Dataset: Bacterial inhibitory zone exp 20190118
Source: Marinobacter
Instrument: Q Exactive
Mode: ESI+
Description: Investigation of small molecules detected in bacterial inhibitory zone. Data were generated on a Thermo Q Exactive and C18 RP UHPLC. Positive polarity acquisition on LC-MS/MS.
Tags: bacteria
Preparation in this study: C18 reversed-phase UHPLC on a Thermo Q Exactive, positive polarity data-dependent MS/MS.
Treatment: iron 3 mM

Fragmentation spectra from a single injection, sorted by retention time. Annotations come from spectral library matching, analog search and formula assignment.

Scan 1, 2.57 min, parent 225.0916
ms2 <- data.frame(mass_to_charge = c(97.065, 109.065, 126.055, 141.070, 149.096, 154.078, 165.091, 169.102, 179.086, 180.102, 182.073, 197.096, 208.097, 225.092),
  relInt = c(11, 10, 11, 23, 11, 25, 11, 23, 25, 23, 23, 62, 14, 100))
The ion is C15H13O2+.
Assigned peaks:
- 109.065 C7H9O+
- 141.070 C11H9+
- 154.078 C12H10+•
- 169.102 C13H13+
- 179.086 C14H11+
- 182.073 C13H10O+•
- 197.096 C14H13O+
- 225.092 C15H13O2+ (precursor)

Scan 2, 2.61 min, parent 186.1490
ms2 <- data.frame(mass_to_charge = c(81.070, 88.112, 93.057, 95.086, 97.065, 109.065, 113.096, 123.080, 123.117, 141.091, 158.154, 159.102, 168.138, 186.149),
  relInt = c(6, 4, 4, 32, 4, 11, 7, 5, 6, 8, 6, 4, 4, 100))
The ion is C10H20NO2+.
Assigned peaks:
- 81.070 C6H9+
- 88.112 C5H14N+
- 93.057 C6H7N+•
- 95.086 C7H11+
- 97.065 C6H9O+
- 109.065 C7H9O+
- 113.096 C7H13O+
- 123.117 C9H15+
- 141.091 C8H13O2+
- 158.154 C9H20NO+
- 168.138 C10H18NO+
- 186.149 C10H20NO2+ (precursor)

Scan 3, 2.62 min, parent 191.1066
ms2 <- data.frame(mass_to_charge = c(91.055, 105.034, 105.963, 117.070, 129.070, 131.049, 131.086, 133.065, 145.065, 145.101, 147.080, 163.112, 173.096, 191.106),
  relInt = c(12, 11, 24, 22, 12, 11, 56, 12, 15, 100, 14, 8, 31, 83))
The ion is C12H15O2+.
Assigned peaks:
- 91.055 C7H7+
- 105.034 C7H5O+
- 117.070 C9H9+
- 129.070 C10H9+
- 131.049 C9H7O+
- 131.086 C10H11+
- 133.065 C9H9O+
- 145.065 C10H9O+
- 145.101 C11H13+
- 147.080 C10H11O+
- 163.112 C11H15O+
- 173.096 C12H13O+
- 191.106 C12H15O2+ (precursor)

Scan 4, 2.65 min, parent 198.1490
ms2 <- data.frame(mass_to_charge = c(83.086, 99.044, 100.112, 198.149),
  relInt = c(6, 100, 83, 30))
C11H20NO2+; most likely C11H19NO2 as [M+H]+. No structure assigned.
Possible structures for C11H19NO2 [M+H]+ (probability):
- N-cyclohexyl-4-oxopentanamide, CC(=O)CCC(=O)NC1CCCCC1: 0.36
- not listed: 0.64
Assigned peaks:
- 83.086 C6H11+
- 99.044 C5H7O2+
- 100.112 C6H14N+
- 198.149 C11H20NO2+ (precursor)

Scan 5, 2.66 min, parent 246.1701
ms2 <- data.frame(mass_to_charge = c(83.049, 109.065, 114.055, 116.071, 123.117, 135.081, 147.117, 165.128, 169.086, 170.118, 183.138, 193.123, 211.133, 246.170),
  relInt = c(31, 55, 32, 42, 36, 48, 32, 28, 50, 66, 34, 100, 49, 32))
The ion is C12H24NO4+.
Assigned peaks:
- 83.049 C5H7O+
- 109.065 C7H9O+
- 123.117 C9H15+
- 135.081 C9H11O+
- 147.117 C11H15+
- 165.128 C11H17O+
- 169.086 C9H13O3+
- 170.118 C9H16NO2+
- 183.138 C11H19O2+
- 193.123 C12H17O2+
- 211.133 C12H19O3+
- 246.170 C12H24NO4+ (precursor)

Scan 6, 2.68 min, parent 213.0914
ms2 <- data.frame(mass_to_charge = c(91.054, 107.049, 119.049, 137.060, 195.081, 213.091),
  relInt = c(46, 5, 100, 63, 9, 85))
The ion is C14H13O2+.
Assigned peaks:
- 91.054 C7H7+
- 107.049 C7H7O+
- 119.049 C8H7O+
- 137.060 C8H9O2+
- 195.081 C14H11O+
- 213.091 C14H13O2+ (precursor)

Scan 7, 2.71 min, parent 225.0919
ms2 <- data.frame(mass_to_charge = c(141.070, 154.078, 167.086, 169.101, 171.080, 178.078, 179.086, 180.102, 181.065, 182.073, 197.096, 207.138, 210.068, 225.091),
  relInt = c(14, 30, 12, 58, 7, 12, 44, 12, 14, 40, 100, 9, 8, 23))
The ion is C15H13O2+.
Assigned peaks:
- 141.070 C11H9+
- 154.078 C12H10+•
- 167.086 C13H11+
- 169.101 C13H13+
- 171.080 C12H11O+
- 178.078 C14H10+•
- 179.086 C14H11+
- 181.065 C13H9O+
- 182.073 C13H10O+•
- 197.096 C14H13O+
- 225.091 C15H13O2+ (precursor)

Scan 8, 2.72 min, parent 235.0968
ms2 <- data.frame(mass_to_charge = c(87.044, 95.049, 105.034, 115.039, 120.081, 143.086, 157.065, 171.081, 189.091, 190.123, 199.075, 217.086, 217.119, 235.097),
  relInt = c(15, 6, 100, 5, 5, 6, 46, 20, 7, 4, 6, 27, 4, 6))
The ion is C13H15O4+.
Assigned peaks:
- 87.044 C4H7O2+
- 95.049 C6H7O+
- 105.034 C7H5O+
- 115.039 C5H7O3+
- 143.086 C11H11+
- 157.065 C11H9O+
- 171.081 C12H11O+
- 189.091 C12H13O2+
- 199.075 C13H11O2+
- 217.086 C13H13O3+
- 235.097 C13H15O4+ (precursor)

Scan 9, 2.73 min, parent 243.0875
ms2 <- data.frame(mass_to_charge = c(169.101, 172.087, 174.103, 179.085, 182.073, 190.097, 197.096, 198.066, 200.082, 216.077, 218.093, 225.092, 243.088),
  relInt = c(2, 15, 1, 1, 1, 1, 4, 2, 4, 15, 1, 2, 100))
[M+H]+, C12H10N4O2, c1c(C)c(C)cc2nc3c(=O)[nH]c(=O)[nH]c3nc12, lumichrome [level 2] No standard was run, so an isomer is possible. Class: Organoheterocyclic compounds > Pteridines and derivatives.
Assigned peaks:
- 172.087 C10H10N3+
- 198.066 C11H8N3O+
- 200.082 C11H10N3O+
- 216.077 C11H10N3O2+
- 243.088 C12H11N4O2+ (precursor)

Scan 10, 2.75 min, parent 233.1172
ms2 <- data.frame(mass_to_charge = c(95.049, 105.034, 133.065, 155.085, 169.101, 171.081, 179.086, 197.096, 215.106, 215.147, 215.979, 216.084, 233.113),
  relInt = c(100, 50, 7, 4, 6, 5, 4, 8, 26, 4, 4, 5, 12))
The ion is C14H17O3+. Likely class: Organooxygen compounds.
Assigned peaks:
- 95.049 C6H7O+
- 105.034 C7H5O+
- 133.065 C9H9O+
- 155.085 C12H11+
- 169.101 C13H13+
- 171.081 C12H11O+
- 179.086 C14H11+
- 197.096 C14H13O+
- 215.106 C14H15O2+

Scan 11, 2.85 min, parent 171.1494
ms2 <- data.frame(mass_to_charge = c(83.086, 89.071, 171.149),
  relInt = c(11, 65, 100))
The ion is C9H19N2O+.
Assigned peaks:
- 83.086 C6H11+
- 89.071 C3H9N2O+
- 171.149 C9H19N2O+ (precursor)

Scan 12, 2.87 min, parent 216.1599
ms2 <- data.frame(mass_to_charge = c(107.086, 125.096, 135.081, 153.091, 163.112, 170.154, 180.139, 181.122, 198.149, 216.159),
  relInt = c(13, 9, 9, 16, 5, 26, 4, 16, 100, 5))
C11H22NO3+; most likely C11H21NO3 as [M+H]+. No structure assigned.
Possible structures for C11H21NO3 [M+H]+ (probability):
- CN(C)C(=O)CCCCCCCC(=O)O (in silico): 0.19
- not listed: 0.81
Assigned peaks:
- 107.086 C8H11+
- 125.096 C8H13O+
- 135.081 C9H11O+
- 153.091 C9H13O2+
- 163.112 C11H15O+
- 170.154 C10H20NO+
- 180.139 C11H18NO+
- 181.122 C11H17O2+
- 198.149 C11H20NO2+
- 216.159 C11H22NO3+ (precursor)

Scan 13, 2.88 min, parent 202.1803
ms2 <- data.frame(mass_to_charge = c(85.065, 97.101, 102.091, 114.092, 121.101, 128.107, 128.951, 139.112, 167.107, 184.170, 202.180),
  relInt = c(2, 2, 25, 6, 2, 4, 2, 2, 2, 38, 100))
The ion is C11H24NO2+.
Assigned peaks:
- 85.065 C5H9O+
- 97.101 C7H13+
- 121.101 C9H13+
- 139.112 C9H15O+
- 184.170 C11H22NO+
- 202.180 C11H24NO2+ (precursor)

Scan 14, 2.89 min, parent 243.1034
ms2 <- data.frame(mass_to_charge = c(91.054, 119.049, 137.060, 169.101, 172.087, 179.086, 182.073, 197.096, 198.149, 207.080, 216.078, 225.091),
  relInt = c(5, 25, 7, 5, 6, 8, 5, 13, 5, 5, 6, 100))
C15H15O3+; most likely C15H14O3 as [M+H]+. No structure assigned.
Assigned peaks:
- 91.054 C7H7+
- 119.049 C8H7O+
- 137.060 C8H9O2+
- 169.101 C13H13+
- 179.086 C14H11+
- 197.096 C14H13O+
- 207.080 C15H11O+
- 225.091 C15H13O2+

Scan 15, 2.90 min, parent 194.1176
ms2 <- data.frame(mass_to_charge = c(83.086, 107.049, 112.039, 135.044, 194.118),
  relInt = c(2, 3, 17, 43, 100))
The ion is C11H16NO2+. May be an in-source fragment.
Assigned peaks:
- 83.086 C6H11+
- 107.049 C7H7O+
- 112.039 C5H6NO2+
- 135.044 C8H7O2+
- 194.118 C11H16NO2+ (precursor)

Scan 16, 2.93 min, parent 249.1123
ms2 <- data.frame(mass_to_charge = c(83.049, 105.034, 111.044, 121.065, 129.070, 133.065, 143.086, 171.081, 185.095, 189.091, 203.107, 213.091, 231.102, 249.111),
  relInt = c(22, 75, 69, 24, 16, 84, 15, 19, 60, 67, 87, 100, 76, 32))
The ion is C14H17O4+.
Assigned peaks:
- 83.049 C5H7O+
- 105.034 C7H5O+
- 111.044 C6H7O2+
- 121.065 C8H9O+
- 129.070 C10H9+
- 133.065 C9H9O+
- 143.086 C11H11+
- 171.081 C12H11O+
- 189.091 C12H13O2+
- 203.107 C13H15O2+
- 213.091 C14H13O2+
- 231.102 C14H15O3+
- 249.111 C14H17O4+ (precursor)

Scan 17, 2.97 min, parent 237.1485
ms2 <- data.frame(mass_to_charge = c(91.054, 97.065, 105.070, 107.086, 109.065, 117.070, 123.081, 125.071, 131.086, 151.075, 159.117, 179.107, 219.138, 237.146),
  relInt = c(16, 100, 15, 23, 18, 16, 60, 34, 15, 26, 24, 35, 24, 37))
The ion is C14H21O3+.
Possible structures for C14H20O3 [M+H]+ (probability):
- CC(=O)C=C(C)C12OOC(C=C1C)CC2(C)C: 0.10
- not listed: 0.90
Assigned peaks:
- 91.054 C7H7+
- 97.065 C6H9O+
- 105.070 C8H9+
- 107.086 C8H11+
- 109.065 C7H9O+
- 117.070 C9H9+
- 131.086 C10H11+
- 151.075 C9H11O2+
- 159.117 C12H15+
- 179.107 C11H15O2+
- 219.138 C14H19O2+
- 237.146 C14H21O3+ (precursor)

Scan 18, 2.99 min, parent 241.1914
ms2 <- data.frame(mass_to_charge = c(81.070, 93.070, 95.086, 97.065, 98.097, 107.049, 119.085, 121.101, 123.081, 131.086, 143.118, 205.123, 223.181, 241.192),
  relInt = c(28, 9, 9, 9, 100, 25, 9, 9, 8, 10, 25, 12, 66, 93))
The ion is C13H25N2O2+.
Assigned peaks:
- 81.070 C6H9+
- 93.070 C7H9+
- 95.086 C7H11+
- 97.065 C6H9O+
- 98.097 C6H12N+
- 107.049 C7H7O+
- 119.085 C9H11+
- 121.101 C9H13+
- 131.086 C10H11+
- 143.118 C7H15N2O+
- 223.181 C13H23N2O+
- 241.192 C13H25N2O2+ (precursor)

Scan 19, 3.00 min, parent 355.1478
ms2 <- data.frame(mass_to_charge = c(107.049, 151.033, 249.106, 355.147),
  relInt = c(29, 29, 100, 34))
C20H23N2O2S+; most likely C20H22N2O2S as [M+H]+. No structure assigned.
Assigned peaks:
- 107.049 C7H7O+
- 151.033 C7H7N2S+
- 249.106 C13H17N2OS+
- 355.147 C20H23N2O2S+ (precursor)

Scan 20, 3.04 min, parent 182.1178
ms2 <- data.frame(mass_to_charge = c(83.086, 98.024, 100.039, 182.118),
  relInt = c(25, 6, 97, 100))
The ion is C10H16NO2+.
Assigned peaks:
- 83.086 C6H11+
- 98.024 C4H4NO2+
- 100.039 C4H6NO2+
- 182.118 C10H16NO2+ (precursor)

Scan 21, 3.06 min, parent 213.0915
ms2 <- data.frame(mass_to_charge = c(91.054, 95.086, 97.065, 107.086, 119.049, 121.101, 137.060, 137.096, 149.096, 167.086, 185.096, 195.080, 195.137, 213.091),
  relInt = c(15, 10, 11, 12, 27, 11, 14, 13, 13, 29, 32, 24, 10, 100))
The ion is C14H13O2+.
Assigned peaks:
- 91.054 C7H7+
- 97.065 C6H9O+
- 119.049 C8H7O+
- 137.060 C8H9O2+
- 167.086 C13H11+
- 185.096 C13H13O+
- 195.080 C14H11O+
- 213.091 C14H13O2+ (precursor)

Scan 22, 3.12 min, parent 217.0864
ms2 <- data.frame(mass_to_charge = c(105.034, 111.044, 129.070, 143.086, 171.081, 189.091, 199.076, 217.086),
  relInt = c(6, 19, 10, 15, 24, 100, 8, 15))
The ion is C13H13O3+.
Assigned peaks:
- 105.034 C7H5O+
- 111.044 C6H7O2+
- 129.070 C10H9+
- 143.086 C11H11+
- 171.081 C12H11O+
- 189.091 C12H13O2+
- 199.076 C13H11O2+
- 217.086 C13H13O3+ (precursor)

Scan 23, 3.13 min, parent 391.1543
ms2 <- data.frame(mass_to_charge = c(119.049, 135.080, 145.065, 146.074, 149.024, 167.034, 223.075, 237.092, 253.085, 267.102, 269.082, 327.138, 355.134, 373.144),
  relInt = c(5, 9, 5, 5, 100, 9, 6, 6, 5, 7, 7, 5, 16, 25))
The ion is C24H23O5+.
Assigned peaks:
- 119.049 C8H7O+
- 135.080 C9H11O+
- 145.065 C10H9O+
- 149.024 C8H5O3+
- 167.034 C8H7O4+
- 223.075 C15H11O2+
- 237.092 C16H13O2+
- 253.085 C16H13O3+
- 267.102 C17H15O3+
- 269.082 C16H13O4+
- 327.138 C23H19O2+
- 355.134 C24H19O3+
- 373.144 C24H21O4+

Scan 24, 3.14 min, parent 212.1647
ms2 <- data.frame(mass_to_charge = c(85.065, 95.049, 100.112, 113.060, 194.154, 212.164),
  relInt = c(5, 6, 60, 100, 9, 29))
The ion is C12H22NO2+.
Assigned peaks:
- 85.065 C5H9O+
- 95.049 C6H7O+
- 100.112 C6H14N+
- 113.060 C6H9O2+
- 194.154 C12H20NO+
- 212.164 C12H22NO2+ (precursor)

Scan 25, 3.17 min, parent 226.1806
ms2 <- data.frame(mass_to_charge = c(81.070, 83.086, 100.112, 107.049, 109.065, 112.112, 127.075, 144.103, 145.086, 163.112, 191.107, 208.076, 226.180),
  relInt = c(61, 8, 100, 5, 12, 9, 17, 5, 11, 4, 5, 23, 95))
The ion is C13H24NO2+.
Assigned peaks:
- 81.070 C6H9+
- 83.086 C6H11+
- 100.112 C6H14N+
- 107.049 C7H7O+
- 109.065 C7H9O+
- 112.112 C7H14N+
- 127.075 C7H11O2+
- 144.103 C7H14NO2+
- 163.112 C11H15O+
- 226.180 C13H24NO2+ (precursor)

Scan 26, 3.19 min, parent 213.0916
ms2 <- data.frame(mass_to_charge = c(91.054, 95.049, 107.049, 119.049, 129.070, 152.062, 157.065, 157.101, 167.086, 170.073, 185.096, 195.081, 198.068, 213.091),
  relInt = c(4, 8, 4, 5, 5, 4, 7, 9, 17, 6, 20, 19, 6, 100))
The ion is C14H13O2+.
Assigned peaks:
- 91.054 C7H7+
- 95.049 C6H7O+
- 107.049 C7H7O+
- 119.049 C8H7O+
- 129.070 C10H9+
- 152.062 C12H8+•
- 157.065 C11H9O+
- 157.101 C12H13+
- 167.086 C13H11+
- 170.073 C12H10O+•
- 185.096 C13H13O+
- 195.081 C14H11O+
- 198.068 C13H10O2+•
- 213.091 C14H13O2+ (precursor)

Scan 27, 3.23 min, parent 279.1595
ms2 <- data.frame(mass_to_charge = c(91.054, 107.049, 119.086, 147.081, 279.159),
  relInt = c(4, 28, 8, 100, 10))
The ion is C16H23O4+.
Assigned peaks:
- 91.054 C7H7+
- 107.049 C7H7O+
- 119.086 C9H11+
- 147.081 C10H11O+
- 279.159 C16H23O4+ (precursor)

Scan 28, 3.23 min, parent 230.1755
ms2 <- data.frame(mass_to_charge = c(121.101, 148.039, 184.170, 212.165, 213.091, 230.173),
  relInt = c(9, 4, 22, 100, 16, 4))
C12H24NO3+; most likely C12H23NO3 as [M+H]+. No structure assigned. Likely class: Fatty Acyls.
Possible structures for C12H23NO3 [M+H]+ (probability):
- 10-(dimethylamino)-10-oxodecanoic acid, CN(C)C(=O)CCCCCCCCC(=O)O (in silico): 0.20
- not listed: 0.80
Assigned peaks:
- 121.101 C9H13+
- 184.170 C11H22NO+
- 212.165 C12H22NO2+
- 230.173 C12H24NO3+ (precursor)

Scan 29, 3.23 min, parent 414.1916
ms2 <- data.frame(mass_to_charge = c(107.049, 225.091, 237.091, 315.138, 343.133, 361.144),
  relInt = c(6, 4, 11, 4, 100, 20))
The ion is C23H28NO6+. Likely class: Benzene and substituted derivatives.
Assigned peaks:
- 107.049 C7H7O+
- 225.091 C15H13O2+
- 237.091 C16H13O2+
- 315.138 C22H19O2+
- 343.133 C23H19O3+
- 361.144 C23H21O4+

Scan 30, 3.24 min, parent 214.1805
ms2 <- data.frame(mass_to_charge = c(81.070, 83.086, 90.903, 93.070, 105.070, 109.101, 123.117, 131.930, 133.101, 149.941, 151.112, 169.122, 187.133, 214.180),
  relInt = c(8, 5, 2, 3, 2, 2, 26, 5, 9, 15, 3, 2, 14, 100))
The ion is C12H24NO2+.
Assigned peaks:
- 81.070 C6H9+
- 83.086 C6H11+
- 93.070 C7H9+
- 105.070 C8H9+
- 109.101 C8H13+
- 123.117 C9H15+
- 133.101 C10H13+
- 151.112 C10H15O+
- 169.122 C10H17O2+
- 214.180 C12H24NO2+ (precursor)

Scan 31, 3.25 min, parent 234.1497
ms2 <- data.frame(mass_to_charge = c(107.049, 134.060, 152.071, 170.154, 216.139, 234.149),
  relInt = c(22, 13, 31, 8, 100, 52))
The ion is C14H20NO2+.
Assigned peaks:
- 107.049 C7H7O+
- 134.060 C8H8NO+
- 152.071 C8H10NO2+
- 216.139 C14H18NO+
- 234.149 C14H20NO2+ (precursor)

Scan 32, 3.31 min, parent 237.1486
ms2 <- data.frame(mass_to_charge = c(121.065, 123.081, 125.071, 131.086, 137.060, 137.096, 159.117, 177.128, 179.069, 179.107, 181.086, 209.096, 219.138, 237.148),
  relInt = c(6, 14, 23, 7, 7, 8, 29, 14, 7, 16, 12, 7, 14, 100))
The ion is C14H21O3+.
Possible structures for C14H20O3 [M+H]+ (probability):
- CC(=O)C=C(C)C12OOC(C=C1C)CC2(C)C: 0.10
- not listed: 0.90
Assigned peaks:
- 121.065 C8H9O+
- 131.086 C10H11+
- 137.060 C8H9O2+
- 137.096 C9H13O+
- 159.117 C12H15+
- 177.128 C12H17O+
- 179.107 C11H15O2+
- 181.086 C10H13O3+
- 219.138 C14H19O2+
- 237.148 C14H21O3+ (precursor)

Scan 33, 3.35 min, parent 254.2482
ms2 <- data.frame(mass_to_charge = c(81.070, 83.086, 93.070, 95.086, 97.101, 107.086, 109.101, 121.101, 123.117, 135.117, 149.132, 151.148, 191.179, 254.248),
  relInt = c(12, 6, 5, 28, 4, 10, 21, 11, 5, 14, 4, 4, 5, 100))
The ion is C16H32NO+.
Possible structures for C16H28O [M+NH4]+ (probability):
- 3-methoxy-3,7,11-trimethyldodeca-1,6,10-triene, C=CC(C)(CCC=C(C)CCC=C(C)C)OC: 0.19
- 1-methoxy-3,7,11-trimethyldodeca-2,6,10-triene, COCC=C(C)CCC=C(C)CCC=C(C)C: 0.05
- not listed: 0.76
Assigned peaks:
- 81.070 C6H9+
- 83.086 C6H11+
- 93.070 C7H9+
- 95.086 C7H11+
- 97.101 C7H13+
- 107.086 C8H11+
- 109.101 C8H13+
- 121.101 C9H13+
- 123.117 C9H15+
- 135.117 C10H15+
- 151.148 C11H19+
- 191.179 C14H23+
- 254.248 C16H32NO+ (precursor)
